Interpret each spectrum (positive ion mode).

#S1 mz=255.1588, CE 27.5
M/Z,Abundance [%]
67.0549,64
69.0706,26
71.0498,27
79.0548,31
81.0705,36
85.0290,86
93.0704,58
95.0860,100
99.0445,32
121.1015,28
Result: Ion formula C14H23O4+; adduct and structure open. Confidence 1.00.
Peak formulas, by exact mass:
- m/z 121.1015 C9H13+ loss of C5H10O4
- m/z 99.0445 C5H7O2+ loss of C9H16O2
- m/z 95.0860 C7H11+ loss of C7H12O4
- m/z 93.0704 C7H9+ loss of C7H14O4
- m/z 85.0290 C4H5O2+ loss of C10H18O2
- m/z 81.0705 C6H9+ loss of C8H14O4
- m/z 79.0548 C6H7+ loss of C8H16O4
- m/z 71.0498 C4H7O+ loss of C10H16O3
- m/z 69.0706 C5H9+ loss of C9H14O4
- m/z 67.0549 C5H7+ loss of C9H16O4

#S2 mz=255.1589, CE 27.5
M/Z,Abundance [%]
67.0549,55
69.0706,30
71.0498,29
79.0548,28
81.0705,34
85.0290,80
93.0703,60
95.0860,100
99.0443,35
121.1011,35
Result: Ion formula C14H23O4+; adduct and structure open. Confidence 1.00.
Peak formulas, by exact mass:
- m/z 121.1011 C9H13+ loss of C5H10O4
- m/z 99.0443 C5H7O2+ loss of C9H16O2
- m/z 95.0860 C7H11+ loss of C7H12O4
- m/z 93.0703 C7H9+ loss of C7H14O4
- m/z 85.0290 C4H5O2+ loss of C10H18O2
- m/z 81.0705 C6H9+ loss of C8H14O4
- m/z 79.0548 C6H7+ loss of C8H16O4
- m/z 71.0498 C4H7O+ loss of C10H16O3
- m/z 69.0706 C5H9+ loss of C9H14O4
- m/z 67.0549 C5H7+ loss of C9H16O4

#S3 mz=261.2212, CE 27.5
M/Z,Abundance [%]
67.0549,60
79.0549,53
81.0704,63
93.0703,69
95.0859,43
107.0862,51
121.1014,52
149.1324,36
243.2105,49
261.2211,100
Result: Ion formula C18H29O+; adduct and structure open. Confidence 1.00.
Peak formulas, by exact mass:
- m/z 261.2211 precursor
- m/z 243.2105 C18H27+ loss of H2O
- m/z 149.1324 C11H17+ loss of C7H12O
- m/z 121.1014 C9H13+ loss of C9H16O
- m/z 107.0862 C8H11+ loss of C10H18O
- m/z 95.0859 C7H11+ loss of C11H18O
- m/z 93.0703 C7H9+ loss of C11H20O
- m/z 81.0704 C6H9+ loss of C12H20O
- m/z 79.0549 C6H7+ loss of C12H22O
- m/z 67.0549 C5H7+ loss of C13H22O

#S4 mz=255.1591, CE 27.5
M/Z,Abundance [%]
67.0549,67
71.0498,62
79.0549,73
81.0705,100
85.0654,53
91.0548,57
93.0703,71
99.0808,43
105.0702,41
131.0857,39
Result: Ion formula C14H23O4+; adduct and structure open. Confidence 1.00.
Peak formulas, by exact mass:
- m/z 131.0857 C10H11+ loss of C4H12O4
- m/z 105.0702 C8H9+ loss of C6H14O4
- m/z 99.0808 C6H11O+ loss of C8H12O3
- m/z 93.0703 C7H9+ loss of C7H14O4
- m/z 91.0548 C7H7+ loss of C7H16O4
- m/z 85.0654 C5H9O+ loss of C9H14O3
- m/z 81.0705 C6H9+ loss of C8H14O4
- m/z 79.0549 C6H7+ loss of C8H16O4
- m/z 71.0498 C4H7O+ loss of C10H16O3
- m/z 67.0549 C5H7+ loss of C9H16O4

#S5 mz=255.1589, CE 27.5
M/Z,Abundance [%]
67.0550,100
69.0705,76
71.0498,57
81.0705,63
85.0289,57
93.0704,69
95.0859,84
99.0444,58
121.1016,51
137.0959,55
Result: Ion formula C14H23O4+; adduct and structure open. Confidence 1.00.
Peak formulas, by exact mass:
- m/z 137.0959 C9H13O+ loss of C5H10O3
- m/z 121.1016 C9H13+ loss of C5H10O4
- m/z 99.0444 C5H7O2+ loss of C9H16O2
- m/z 95.0859 C7H11+ loss of C7H12O4
- m/z 93.0704 C7H9+ loss of C7H14O4
- m/z 85.0289 C4H5O2+ loss of C10H18O2
- m/z 81.0705 C6H9+ loss of C8H14O4
- m/z 71.0498 C4H7O+ loss of C10H16O3
- m/z 69.0705 C5H9+ loss of C9H14O4
- m/z 67.0550 C5H7+ loss of C9H16O4

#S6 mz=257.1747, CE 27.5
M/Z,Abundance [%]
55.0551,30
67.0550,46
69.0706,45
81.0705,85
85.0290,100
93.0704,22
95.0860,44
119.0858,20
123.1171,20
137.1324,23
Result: Ion formula C14H25O4+; adduct and structure open. Confidence 1.00.
Peak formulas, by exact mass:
- m/z 137.1324 C10H17+ loss of C4H8O4
- m/z 123.1171 C9H15+ loss of C5H10O4
- m/z 119.0858 C9H11+ loss of C5H14O4
- m/z 95.0860 C7H11+ loss of C7H14O4
- m/z 93.0704 C7H9+ loss of C7H16O4
- m/z 85.0290 C4H5O2+ loss of C10H20O2
- m/z 81.0705 C6H9+ loss of C8H16O4
- m/z 69.0706 C5H9+ loss of C9H16O4
- m/z 67.0550 C5H7+ loss of C9H18O4
- m/z 55.0551 C4H7+

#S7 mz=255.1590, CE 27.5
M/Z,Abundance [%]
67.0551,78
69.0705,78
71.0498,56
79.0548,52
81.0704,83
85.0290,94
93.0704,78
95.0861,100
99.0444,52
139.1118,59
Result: Ion formula C14H23O4+; adduct and structure open. Confidence 1.00.
Peak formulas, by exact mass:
- m/z 139.1118 C9H15O+ loss of C5H8O3
- m/z 99.0444 C5H7O2+ loss of C9H16O2
- m/z 95.0861 C7H11+ loss of C7H12O4
- m/z 93.0704 C7H9+ loss of C7H14O4
- m/z 85.0290 C4H5O2+ loss of C10H18O2
- m/z 81.0704 C6H9+ loss of C8H14O4
- m/z 79.0548 C6H7+ loss of C8H16O4
- m/z 71.0498 C4H7O+ loss of C10H16O3
- m/z 69.0705 C5H9+ loss of C9H14O4
- m/z 67.0551 C5H7+ loss of C9H16O4

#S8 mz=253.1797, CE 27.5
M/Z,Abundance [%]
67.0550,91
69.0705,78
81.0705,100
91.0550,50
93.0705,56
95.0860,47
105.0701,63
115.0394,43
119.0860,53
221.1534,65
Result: Ion formula C15H25O3+; adduct and structure open. Confidence 1.00.
Peak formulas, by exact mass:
- m/z 221.1534 C14H21O2+ loss of CH4O
- m/z 119.0860 C9H11+ loss of C6H14O3
- m/z 115.0394 C5H7O3+ loss of C10H18
- m/z 105.0701 C8H9+ loss of C7H16O3
- m/z 95.0860 C7H11+ loss of C8H14O3
- m/z 93.0705 C7H9+ loss of C8H16O3
- m/z 91.0550 C7H7+ loss of C8H18O3
- m/z 81.0705 C6H9+ loss of C9H16O3
- m/z 69.0705 C5H9+ loss of C10H16O3
- m/z 67.0550 C5H7+ loss of C10H18O3

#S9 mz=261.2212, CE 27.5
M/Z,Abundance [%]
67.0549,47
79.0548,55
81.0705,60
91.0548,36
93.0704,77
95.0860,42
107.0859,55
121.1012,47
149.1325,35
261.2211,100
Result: Ion formula C18H29O+; adduct and structure open. Confidence 1.00.
Peak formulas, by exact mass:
- m/z 261.2211 precursor
- m/z 149.1325 C11H17+ loss of C7H12O
- m/z 121.1012 C9H13+ loss of C9H16O
- m/z 107.0859 C8H11+ loss of C10H18O
- m/z 95.0860 C7H11+ loss of C11H18O
- m/z 93.0704 C7H9+ loss of C11H20O
- m/z 91.0548 C7H7+ loss of C11H22O
- m/z 81.0705 C6H9+ loss of C12H20O
- m/z 79.0548 C6H7+ loss of C12H22O
- m/z 67.0549 C5H7+ loss of C13H22O

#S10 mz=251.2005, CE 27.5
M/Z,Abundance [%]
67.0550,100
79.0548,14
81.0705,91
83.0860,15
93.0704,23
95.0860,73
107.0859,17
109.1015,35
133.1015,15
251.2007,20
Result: Ion formula C16H27O2+; adduct and structure open. Confidence 1.00.
Peak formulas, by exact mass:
- m/z 251.2007 precursor
- m/z 133.1015 C10H13+ loss of C6H14O2
- m/z 109.1015 C8H13+ loss of C8H14O2
- m/z 107.0859 C8H11+ loss of C8H16O2
- m/z 95.0860 C7H11+ loss of C9H16O2
- m/z 93.0704 C7H9+ loss of C9H18O2
- m/z 83.0860 C6H11+ loss of C10H16O2
- m/z 81.0705 C6H9+ loss of C10H18O2
- m/z 79.0548 C6H7+ loss of C10H20O2
- m/z 67.0550 C5H7+ loss of C11H20O2

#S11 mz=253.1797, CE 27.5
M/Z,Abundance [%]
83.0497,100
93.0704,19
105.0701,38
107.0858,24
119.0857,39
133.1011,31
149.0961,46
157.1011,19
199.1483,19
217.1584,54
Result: Ion C15H25O3+, likely [M+H]+ of C15H24O3; structure open. Confidence 0.92.
Peak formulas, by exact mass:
- m/z 217.1584 C15H21O+ loss of 2 H2O
- m/z 199.1483 C15H19+ loss of 3 H2O
- m/z 157.1011 C12H13+ loss of C3H12O3
- m/z 149.0961 C10H13O+ loss of C5H12O2
- m/z 133.1011 C10H13+ loss of C5H12O3
- m/z 119.0857 C9H11+ loss of C6H14O3
- m/z 107.0858 C8H11+ loss of C7H14O3
- m/z 105.0701 C8H9+ loss of C7H16O3
- m/z 93.0704 C7H9+ loss of C8H16O3
- m/z 83.0497 C5H7O+ loss of C10H18O2

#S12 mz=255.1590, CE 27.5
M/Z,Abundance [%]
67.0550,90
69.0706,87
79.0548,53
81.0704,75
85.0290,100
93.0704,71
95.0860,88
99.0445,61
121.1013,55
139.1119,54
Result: Ion formula C14H23O4+; adduct and structure open. Confidence 1.00.
Peak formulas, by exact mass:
- m/z 139.1119 C9H15O+ loss of C5H8O3
- m/z 121.1013 C9H13+ loss of C5H10O4
- m/z 99.0445 C5H7O2+ loss of C9H16O2
- m/z 95.0860 C7H11+ loss of C7H12O4
- m/z 93.0704 C7H9+ loss of C7H14O4
- m/z 85.0290 C4H5O2+ loss of C10H18O2
- m/z 81.0704 C6H9+ loss of C8H14O4
- m/z 79.0548 C6H7+ loss of C8H16O4
- m/z 69.0706 C5H9+ loss of C9H14O4
- m/z 67.0550 C5H7+ loss of C9H16O4

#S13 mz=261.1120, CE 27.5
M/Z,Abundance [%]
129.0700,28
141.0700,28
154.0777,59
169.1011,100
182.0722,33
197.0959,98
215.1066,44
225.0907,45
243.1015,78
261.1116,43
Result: Ion formula C15H17O4+; adduct and structure open. Confidence 1.00.
Peak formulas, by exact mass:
- m/z 261.1116 precursor
- m/z 243.1015 C15H15O3+ loss of H2O
- m/z 225.0907 C15H13O2+ loss of 2 H2O
- m/z 215.1066 C14H15O2+ loss of CH2O2
- m/z 197.0959 C14H13O+ loss of CH2O2 + H2O
- m/z 182.0722 C13H10O+•
- m/z 169.1011 C13H13+ loss of C2H4O4
- m/z 154.0777 C12H10+•
- m/z 141.0700 C11H9+ loss of C4H8O4
- m/z 129.0700 C10H9+ loss of C5H8O4

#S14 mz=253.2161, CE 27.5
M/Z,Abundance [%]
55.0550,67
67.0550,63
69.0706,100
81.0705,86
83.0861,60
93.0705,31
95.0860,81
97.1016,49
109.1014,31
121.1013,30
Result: Ion formula C16H29O2+; adduct and structure open. Confidence 1.00.
Peak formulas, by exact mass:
- m/z 121.1013 C9H13+ loss of C7H16O2
- m/z 109.1014 C8H13+ loss of C8H16O2
- m/z 97.1016 C7H13+ loss of C9H16O2
- m/z 95.0860 C7H11+ loss of C9H18O2
- m/z 93.0705 C7H9+ loss of C9H20O2
- m/z 83.0861 C6H11+ loss of C10H18O2
- m/z 81.0705 C6H9+ loss of C10H20O2
- m/z 69.0706 C5H9+ loss of C11H20O2
- m/z 67.0550 C5H7+ loss of C11H22O2
- m/z 55.0550 C4H7+ loss of C12H22O2

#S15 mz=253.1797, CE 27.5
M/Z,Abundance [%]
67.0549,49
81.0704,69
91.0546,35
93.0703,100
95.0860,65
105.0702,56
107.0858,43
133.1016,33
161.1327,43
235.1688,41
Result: Ion formula C15H25O3+; adduct and structure open. Confidence 1.00.
Peak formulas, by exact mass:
- m/z 235.1688 C15H23O2+ loss of H2O
- m/z 161.1327 C12H17+ loss of C3H8O3
- m/z 133.1016 C10H13+ loss of C5H12O3
- m/z 107.0858 C8H11+ loss of C7H14O3
- m/z 105.0702 C8H9+ loss of C7H16O3
- m/z 95.0860 C7H11+ loss of C8H14O3
- m/z 93.0703 C7H9+ loss of C8H16O3
- m/z 91.0546 C7H7+ loss of C8H18O3
- m/z 81.0704 C6H9+ loss of C9H16O3
- m/z 67.0549 C5H7+ loss of C10H18O3

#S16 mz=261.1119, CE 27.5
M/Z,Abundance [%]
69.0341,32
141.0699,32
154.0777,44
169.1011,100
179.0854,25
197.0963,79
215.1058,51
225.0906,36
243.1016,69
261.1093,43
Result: Ion formula C15H17O4+; adduct and structure open. Confidence 1.00.
Peak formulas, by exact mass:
- m/z 261.1093 precursor
- m/z 243.1016 C15H15O3+ loss of H2O
- m/z 225.0906 C15H13O2+ loss of 2 H2O
- m/z 197.0963 C14H13O+ loss of CH2O2 + H2O
- m/z 179.0854 C14H11+ loss of CH6O4
- m/z 169.1011 C13H13+ loss of C2H4O4
- m/z 154.0777 C12H10+•
- m/z 141.0699 C11H9+ loss of C4H8O4
- m/z 69.0341 C4H5O+ loss of C11H12O3

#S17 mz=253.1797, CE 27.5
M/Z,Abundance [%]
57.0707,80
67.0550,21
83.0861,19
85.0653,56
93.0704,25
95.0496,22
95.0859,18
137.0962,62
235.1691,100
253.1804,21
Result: Ion formula C15H25O3+; adduct and structure open. Confidence 1.00.
Peak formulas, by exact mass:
- m/z 253.1804 precursor
- m/z 235.1691 C15H23O2+ loss of H2O
- m/z 137.0962 C9H13O+ loss of C6H12O2
- m/z 95.0859 C7H11+ loss of C8H14O3
- m/z 95.0496 C6H7O+ loss of C9H18O2
- m/z 93.0704 C7H9+ loss of C8H16O3
- m/z 85.0653 C5H9O+ loss of C10H16O2
- m/z 83.0861 C6H11+ loss of C9H14O3
- m/z 67.0550 C5H7+ loss of C10H18O3
- m/z 57.0707 C4H9+ loss of C11H16O3

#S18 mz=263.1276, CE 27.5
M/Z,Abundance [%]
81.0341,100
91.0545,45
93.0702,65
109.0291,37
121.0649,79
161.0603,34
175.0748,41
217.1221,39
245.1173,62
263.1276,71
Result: Ion formula C15H19O4+; adduct and structure open. Confidence 0.99.
Peak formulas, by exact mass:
- m/z 263.1276 precursor
- m/z 245.1173 C15H17O3+ loss of H2O
- m/z 217.1221 C14H17O2+ loss of CH2O2
- m/z 175.0748 C11H11O2+ loss of C4H8O2
- m/z 161.0603 C10H9O2+ loss of C5H10O2
- m/z 121.0649 C8H9O+ loss of C7H10O3
- m/z 109.0291 C6H5O2+ loss of C9H14O2
- m/z 93.0702 C7H9+ loss of C8H10O4
- m/z 91.0545 C7H7+ loss of C8H12O4
- m/z 81.0341 C5H5O+ loss of C10H14O3

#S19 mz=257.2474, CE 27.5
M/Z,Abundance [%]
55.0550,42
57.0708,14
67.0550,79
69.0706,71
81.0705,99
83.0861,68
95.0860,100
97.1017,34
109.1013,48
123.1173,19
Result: Ion formula C16H33O2+; adduct and structure open. Likely class: Fatty Acyls. Confidence 1.00.
Structure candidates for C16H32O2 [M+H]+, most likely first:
- 16-hydroxyhexadecan-2-one, CC(=O)CCCCCCCCCCCCCCO (0.09)
- OCCCCCCC=CCCCCCCCCO (in silico) (0.08)
- other (0.83)
Peak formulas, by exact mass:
- m/z 123.1173 C9H15+ loss of C7H18O2
- m/z 109.1013 C8H13+ loss of C8H20O2
- m/z 97.1017 C7H13+ loss of C9H20O2
- m/z 95.0860 C7H11+ loss of C9H22O2
- m/z 83.0861 C6H11+ loss of C10H22O2
- m/z 81.0705 C6H9+ loss of C10H24O2
- m/z 69.0706 C5H9+ loss of C11H24O2
- m/z 67.0550 C5H7+ loss of C11H26O2
- m/z 57.0708 C4H9+
- m/z 55.0550 C4H7+

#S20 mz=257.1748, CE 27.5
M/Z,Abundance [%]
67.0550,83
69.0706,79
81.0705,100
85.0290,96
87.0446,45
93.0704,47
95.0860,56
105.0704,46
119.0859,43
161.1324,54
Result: Ion formula C14H25O4+; adduct and structure open. Confidence 1.00.
Peak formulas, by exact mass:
- m/z 161.1324 C12H17+ loss of C2H8O4
- m/z 119.0859 C9H11+ loss of C5H14O4
- m/z 105.0704 C8H9+ loss of C6H16O4
- m/z 95.0860 C7H11+ loss of C7H14O4
- m/z 93.0704 C7H9+ loss of C7H16O4
- m/z 87.0446 C4H7O2+ loss of C10H18O2
- m/z 85.0290 C4H5O2+ loss of C10H20O2
- m/z 81.0705 C6H9+ loss of C8H16O4
- m/z 69.0706 C5H9+ loss of C9H16O4
- m/z 67.0550 C5H7+ loss of C9H18O4

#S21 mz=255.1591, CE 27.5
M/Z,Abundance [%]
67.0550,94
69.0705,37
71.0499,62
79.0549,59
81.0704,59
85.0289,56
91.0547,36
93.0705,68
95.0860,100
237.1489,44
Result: Ion formula C14H23O4+; adduct and structure open. Confidence 1.00.
Peak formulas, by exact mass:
- m/z 237.1489 C14H21O3+ loss of H2O
- m/z 95.0860 C7H11+ loss of C7H12O4
- m/z 93.0705 C7H9+ loss of C7H14O4
- m/z 91.0547 C7H7+ loss of C7H16O4
- m/z 85.0289 C4H5O2+ loss of C10H18O2
- m/z 81.0704 C6H9+ loss of C8H14O4
- m/z 79.0549 C6H7+ loss of C8H16O4
- m/z 71.0499 C4H7O+ loss of C10H16O3
- m/z 69.0705 C5H9+ loss of C9H14O4
- m/z 67.0550 C5H7+ loss of C9H16O4

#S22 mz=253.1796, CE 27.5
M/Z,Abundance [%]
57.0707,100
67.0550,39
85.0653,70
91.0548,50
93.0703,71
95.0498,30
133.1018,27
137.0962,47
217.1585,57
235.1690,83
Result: Ion formula C15H25O3+; adduct and structure open. Confidence 1.00.
Peak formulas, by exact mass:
- m/z 235.1690 C15H23O2+ loss of H2O
- m/z 217.1585 C15H21O+ loss of 2 H2O
- m/z 137.0962 C9H13O+ loss of C6H12O2
- m/z 133.1018 C10H13+ loss of C5H12O3
- m/z 95.0498 C6H7O+ loss of C9H18O2
- m/z 93.0703 C7H9+ loss of C8H16O3
- m/z 91.0548 C7H7+ loss of C8H18O3
- m/z 85.0653 C5H9O+ loss of C10H16O2
- m/z 67.0550 C5H7+ loss of C10H18O3
- m/z 57.0707 C4H9+ loss of C11H16O3

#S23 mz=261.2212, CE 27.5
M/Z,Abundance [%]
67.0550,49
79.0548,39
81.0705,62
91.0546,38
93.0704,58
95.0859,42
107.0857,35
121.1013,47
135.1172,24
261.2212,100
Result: Ion formula C18H29O+; adduct and structure open. Confidence 1.00.
Peak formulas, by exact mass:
- m/z 261.2212 precursor
- m/z 135.1172 C10H15+ loss of C8H14O
- m/z 121.1013 C9H13+ loss of C9H16O
- m/z 107.0857 C8H11+ loss of C10H18O
- m/z 95.0859 C7H11+ loss of C11H18O
- m/z 93.0704 C7H9+ loss of C11H20O
- m/z 91.0546 C7H7+ loss of C11H22O
- m/z 81.0705 C6H9+ loss of C12H20O
- m/z 79.0548 C6H7+ loss of C12H22O
- m/z 67.0550 C5H7+ loss of C13H22O

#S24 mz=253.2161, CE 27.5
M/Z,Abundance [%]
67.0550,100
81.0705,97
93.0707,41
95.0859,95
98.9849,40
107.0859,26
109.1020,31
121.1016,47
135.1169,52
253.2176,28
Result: Ion formula C16H29O2+; adduct and structure open. Confidence 1.00.
Peak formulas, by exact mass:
- m/z 253.2176 precursor
- m/z 135.1169 C10H15+ loss of C6H14O2
- m/z 121.1016 C9H13+ loss of C7H16O2
- m/z 109.1020 C8H13+ loss of C8H16O2
- m/z 107.0859 C8H11+ loss of C8H18O2
- m/z 95.0859 C7H11+ loss of C9H18O2
- m/z 93.0707 C7H9+ loss of C9H20O2
- m/z 81.0705 C6H9+ loss of C10H20O2
- m/z 67.0550 C5H7+ loss of C11H22O2

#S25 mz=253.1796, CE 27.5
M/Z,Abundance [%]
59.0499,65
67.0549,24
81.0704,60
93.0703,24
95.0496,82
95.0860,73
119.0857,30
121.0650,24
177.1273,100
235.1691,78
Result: Ion formula C15H25O3+; adduct and structure open. Confidence 0.99.
Peak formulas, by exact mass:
- m/z 235.1691 C15H23O2+ loss of H2O
- m/z 177.1273 C12H17O+ loss of C3H8O2
- m/z 121.0650 C8H9O+ loss of C7H16O2
- m/z 119.0857 C9H11+ loss of C6H14O3
- m/z 95.0860 C7H11+ loss of C8H14O3
- m/z 95.0496 C6H7O+ loss of C9H18O2
- m/z 93.0703 C7H9+ loss of C8H16O3
- m/z 81.0704 C6H9+ loss of C9H16O3
- m/z 67.0549 C5H7+ loss of C10H18O3
- m/z 59.0499 C3H7O+ loss of C12H18O2

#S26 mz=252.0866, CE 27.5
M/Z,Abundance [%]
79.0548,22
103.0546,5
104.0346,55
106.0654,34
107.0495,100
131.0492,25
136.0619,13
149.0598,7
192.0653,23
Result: Ion C12H14NO5+, likely [M+H]+ of C12H13NO5; structure open. Confidence 0.99.
Structure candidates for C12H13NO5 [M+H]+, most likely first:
- O=C(O)CC(=O)NC(CC(=O)O)c1ccccc1 (in silico) (0.22)
- other (0.78)
Peak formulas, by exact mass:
- m/z 192.0653 C10H10NO3+ loss of C2H4O2
- m/z 149.0598 C9H9O2+ loss of C3H5NO3
- m/z 131.0492 C9H7O+ loss of C3H7NO4
- m/z 107.0495 C7H7O+ loss of C5H7NO4
- m/z 106.0654 C7H8N+ loss of C5H6O5
- m/z 104.0346 C3H6NO3+ loss of C9H8O2
- m/z 103.0546 C8H7+ loss of C4H7NO5
- m/z 79.0548 C6H7+ loss of C6H7NO5

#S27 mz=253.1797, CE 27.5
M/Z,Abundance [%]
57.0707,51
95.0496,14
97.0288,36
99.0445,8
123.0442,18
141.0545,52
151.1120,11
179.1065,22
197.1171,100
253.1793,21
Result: Ion C15H25O3+, likely [M+H]+ of C15H24O3; structure open. Confidence 0.95.
Structure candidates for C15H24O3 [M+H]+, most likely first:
- 5,7-ditert-butyl-8-oxabicyclo[3.2.1]octane-3,6-dione, CC(C)(C)C1C(=O)C2(C(C)(C)C)CC(=O)CC1O2 (0.09)
- CC(C)(C)CC(=O)C=CC=CC(=O)OC(C)(C)C (in silico) (0.04)
- other (0.87)
Peak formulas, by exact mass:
- m/z 253.1793 precursor
- m/z 197.1171 C11H17O3+ loss of C4H8
- m/z 179.1065 C11H15O2+ loss of C4H10O
- m/z 151.1120 C10H15O+ loss of C5H10O2
- m/z 141.0545 C7H9O3+ loss of C8H16
- m/z 123.0442 C7H7O2+ loss of C8H18O
- m/z 99.0445 C5H7O2+ loss of C10H18O
- m/z 97.0288 C5H5O2+ loss of C10H20O
- m/z 95.0496 C6H7O+ loss of C9H18O2
- m/z 57.0707 C4H9+ loss of C11H16O3

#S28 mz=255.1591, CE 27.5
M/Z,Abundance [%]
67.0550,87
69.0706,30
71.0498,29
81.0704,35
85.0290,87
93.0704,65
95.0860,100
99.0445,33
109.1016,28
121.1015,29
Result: Ion formula C14H23O4+; adduct and structure open. Confidence 1.00.
Peak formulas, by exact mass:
- m/z 121.1015 C9H13+ loss of C5H10O4
- m/z 109.1016 C8H13+ loss of C6H10O4
- m/z 99.0445 C5H7O2+ loss of C9H16O2
- m/z 95.0860 C7H11+ loss of C7H12O4
- m/z 93.0704 C7H9+ loss of C7H14O4
- m/z 85.0290 C4H5O2+ loss of C10H18O2
- m/z 81.0704 C6H9+ loss of C8H14O4
- m/z 71.0498 C4H7O+ loss of C10H16O3
- m/z 69.0706 C5H9+ loss of C9H14O4
- m/z 67.0550 C5H7+ loss of C9H16O4

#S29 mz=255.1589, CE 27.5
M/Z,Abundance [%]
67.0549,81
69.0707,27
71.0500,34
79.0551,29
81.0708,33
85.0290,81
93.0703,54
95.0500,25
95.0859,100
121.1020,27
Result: Ion formula C14H23O4+; adduct and structure open. Confidence 1.00.
Peak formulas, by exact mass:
- m/z 121.1020 C9H13+ loss of C5H10O4
- m/z 95.0859 C7H11+ loss of C7H12O4
- m/z 95.0500 C6H7O+ loss of C8H16O3
- m/z 93.0703 C7H9+ loss of C7H14O4
- m/z 85.0290 C4H5O2+ loss of C10H18O2
- m/z 81.0708 C6H9+ loss of C8H14O4
- m/z 79.0551 C6H7+ loss of C8H16O4
- m/z 71.0500 C4H7O+ loss of C10H16O3
- m/z 69.0707 C5H9+ loss of C9H14O4
- m/z 67.0549 C5H7+ loss of C9H16O4

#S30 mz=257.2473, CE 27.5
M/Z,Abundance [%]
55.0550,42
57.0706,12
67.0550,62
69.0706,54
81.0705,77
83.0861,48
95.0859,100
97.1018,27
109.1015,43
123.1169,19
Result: Ion formula C16H33O2+; adduct and structure open. Confidence 1.00.
Structure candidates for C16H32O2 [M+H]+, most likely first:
- 16-hydroxyhexadecan-2-one, CC(=O)CCCCCCCCCCCCCCO (0.09)
- OCCCCCCC=CCCCCCCCCO (in silico) (0.08)
- other (0.83)
Peak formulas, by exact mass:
- m/z 123.1169 C9H15+ loss of C7H18O2
- m/z 109.1015 C8H13+ loss of C8H20O2
- m/z 97.1018 C7H13+ loss of C9H20O2
- m/z 95.0859 C7H11+ loss of C9H22O2
- m/z 83.0861 C6H11+ loss of C10H22O2
- m/z 81.0705 C6H9+ loss of C10H24O2
- m/z 69.0706 C5H9+ loss of C11H24O2
- m/z 67.0550 C5H7+ loss of C11H26O2
- m/z 57.0706 C4H9+
- m/z 55.0550 C4H7+

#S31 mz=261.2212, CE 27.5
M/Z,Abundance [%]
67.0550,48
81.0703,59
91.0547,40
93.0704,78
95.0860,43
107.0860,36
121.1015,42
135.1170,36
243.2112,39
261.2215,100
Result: Ion formula C18H29O+; adduct and structure open. Confidence 1.00.
Peak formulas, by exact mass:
- m/z 261.2215 precursor
- m/z 243.2112 C18H27+ loss of H2O
- m/z 135.1170 C10H15+ loss of C8H14O
- m/z 121.1015 C9H13+ loss of C9H16O
- m/z 107.0860 C8H11+ loss of C10H18O
- m/z 95.0860 C7H11+ loss of C11H18O
- m/z 93.0704 C7H9+ loss of C11H20O
- m/z 91.0547 C7H7+ loss of C11H22O
- m/z 81.0703 C6H9+ loss of C12H20O
- m/z 67.0550 C5H7+ loss of C13H22O

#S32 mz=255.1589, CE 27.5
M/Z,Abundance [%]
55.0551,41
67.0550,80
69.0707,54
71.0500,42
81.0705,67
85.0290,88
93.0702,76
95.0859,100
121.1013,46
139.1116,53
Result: Ion formula C14H23O4+; adduct and structure open. Confidence 1.00.
Peak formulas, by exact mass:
- m/z 139.1116 C9H15O+ loss of C5H8O3
- m/z 121.1013 C9H13+ loss of C5H10O4
- m/z 95.0859 C7H11+ loss of C7H12O4
- m/z 93.0702 C7H9+ loss of C7H14O4
- m/z 85.0290 C4H5O2+ loss of C10H18O2
- m/z 81.0705 C6H9+ loss of C8H14O4
- m/z 71.0500 C4H7O+ loss of C10H16O3
- m/z 69.0707 C5H9+ loss of C9H14O4
- m/z 67.0550 C5H7+ loss of C9H16O4
- m/z 55.0551 C4H7+

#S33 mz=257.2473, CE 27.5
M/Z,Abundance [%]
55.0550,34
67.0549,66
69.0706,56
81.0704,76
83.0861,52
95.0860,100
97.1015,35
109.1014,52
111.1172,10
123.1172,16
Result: Ion formula C16H33O2+; adduct and structure open. Confidence 1.00.
Structure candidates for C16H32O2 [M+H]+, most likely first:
- 16-hydroxyhexadecan-2-one, CC(=O)CCCCCCCCCCCCCCO (0.09)
- OCCCCCCC=CCCCCCCCCO (in silico) (0.08)
- other (0.83)
Peak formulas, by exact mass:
- m/z 123.1172 C9H15+ loss of C7H18O2
- m/z 111.1172 C8H15+ loss of C8H18O2
- m/z 109.1014 C8H13+ loss of C8H20O2
- m/z 97.1015 C7H13+ loss of C9H20O2
- m/z 95.0860 C7H11+ loss of C9H22O2
- m/z 83.0861 C6H11+ loss of C10H22O2
- m/z 81.0704 C6H9+ loss of C10H24O2
- m/z 69.0706 C5H9+ loss of C11H24O2
- m/z 67.0549 C5H7+ loss of C11H26O2
- m/z 55.0550 C4H7+

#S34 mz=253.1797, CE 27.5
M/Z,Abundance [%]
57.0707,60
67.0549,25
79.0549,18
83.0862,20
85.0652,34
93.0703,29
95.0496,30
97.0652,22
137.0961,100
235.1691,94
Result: Ion formula C15H25O3+; adduct and structure open. Confidence 1.00.
Peak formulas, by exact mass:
- m/z 235.1691 C15H23O2+ loss of H2O
- m/z 137.0961 C9H13O+ loss of C6H12O2
- m/z 97.0652 C6H9O+ loss of C9H16O2
- m/z 95.0496 C6H7O+ loss of C9H18O2
- m/z 93.0703 C7H9+ loss of C8H16O3
- m/z 85.0652 C5H9O+ loss of C10H16O2
- m/z 83.0862 C6H11+ loss of C9H14O3
- m/z 79.0549 C6H7+ loss of C9H18O3
- m/z 67.0549 C5H7+ loss of C10H18O3
- m/z 57.0707 C4H9+ loss of C11H16O3

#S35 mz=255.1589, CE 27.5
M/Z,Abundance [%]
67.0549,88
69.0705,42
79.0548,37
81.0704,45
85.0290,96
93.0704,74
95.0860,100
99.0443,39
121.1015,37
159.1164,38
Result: Ion formula C14H23O4+; adduct and structure open. Confidence 1.00.
Peak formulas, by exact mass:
- m/z 159.1164 C12H15+ loss of C2H8O4
- m/z 121.1015 C9H13+ loss of C5H10O4
- m/z 99.0443 C5H7O2+ loss of C9H16O2
- m/z 95.0860 C7H11+ loss of C7H12O4
- m/z 93.0704 C7H9+ loss of C7H14O4
- m/z 85.0290 C4H5O2+ loss of C10H18O2
- m/z 81.0704 C6H9+ loss of C8H14O4
- m/z 79.0548 C6H7+ loss of C8H16O4
- m/z 69.0705 C5H9+ loss of C9H14O4
- m/z 67.0549 C5H7+ loss of C9H16O4

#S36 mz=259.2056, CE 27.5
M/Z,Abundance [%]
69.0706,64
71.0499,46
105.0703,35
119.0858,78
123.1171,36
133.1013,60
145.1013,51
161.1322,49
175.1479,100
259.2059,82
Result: Ion formula C18H27O+; adduct and structure open. Likely class: Prenol lipids. Confidence 1.00.
Peak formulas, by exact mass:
- m/z 259.2059 precursor
- m/z 175.1479 C13H19+ loss of C5H8O
- m/z 161.1322 C12H17+ loss of C6H10O
- m/z 145.1013 C11H13+ loss of C7H14O
- m/z 133.1013 C10H13+ loss of C8H14O
- m/z 123.1171 C9H15+ loss of C9H12O
- m/z 119.0858 C9H11+ loss of C9H16O
- m/z 105.0703 C8H9+ loss of C10H18O
- m/z 71.0499 C4H7O+ loss of C14H20
- m/z 69.0706 C5H9+ loss of C13H18O

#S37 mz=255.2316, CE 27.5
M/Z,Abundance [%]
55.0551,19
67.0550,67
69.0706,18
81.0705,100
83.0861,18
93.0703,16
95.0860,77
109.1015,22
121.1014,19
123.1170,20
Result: Ion formula C16H31O2+; adduct and structure open. Confidence 1.00.
Peak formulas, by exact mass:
- m/z 123.1170 C9H15+ loss of C7H16O2
- m/z 121.1014 C9H13+ loss of C7H18O2
- m/z 109.1015 C8H13+ loss of C8H18O2
- m/z 95.0860 C7H11+ loss of C9H20O2
- m/z 93.0703 C7H9+ loss of C9H22O2
- m/z 83.0861 C6H11+ loss of C10H20O2
- m/z 81.0705 C6H9+ loss of C10H22O2
- m/z 69.0706 C5H9+ loss of C11H22O2
- m/z 67.0550 C5H7+ loss of C11H24O2
- m/z 55.0551 C4H7+

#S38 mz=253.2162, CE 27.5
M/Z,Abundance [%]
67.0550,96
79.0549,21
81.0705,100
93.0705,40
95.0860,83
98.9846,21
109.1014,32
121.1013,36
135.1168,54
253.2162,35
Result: Ion formula C16H29O2+; adduct and structure open. Confidence 1.00.
Peak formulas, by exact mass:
- m/z 253.2162 precursor
- m/z 135.1168 C10H15+ loss of C6H14O2
- m/z 121.1013 C9H13+ loss of C7H16O2
- m/z 109.1014 C8H13+ loss of C8H16O2
- m/z 95.0860 C7H11+ loss of C9H18O2
- m/z 93.0705 C7H9+ loss of C9H20O2
- m/z 81.0705 C6H9+ loss of C10H20O2
- m/z 79.0549 C6H7+ loss of C10H22O2
- m/z 67.0550 C5H7+ loss of C11H22O2

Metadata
Species named by the depositors: Ginkgo biloba
MS platform: Q Exactive
Dataset: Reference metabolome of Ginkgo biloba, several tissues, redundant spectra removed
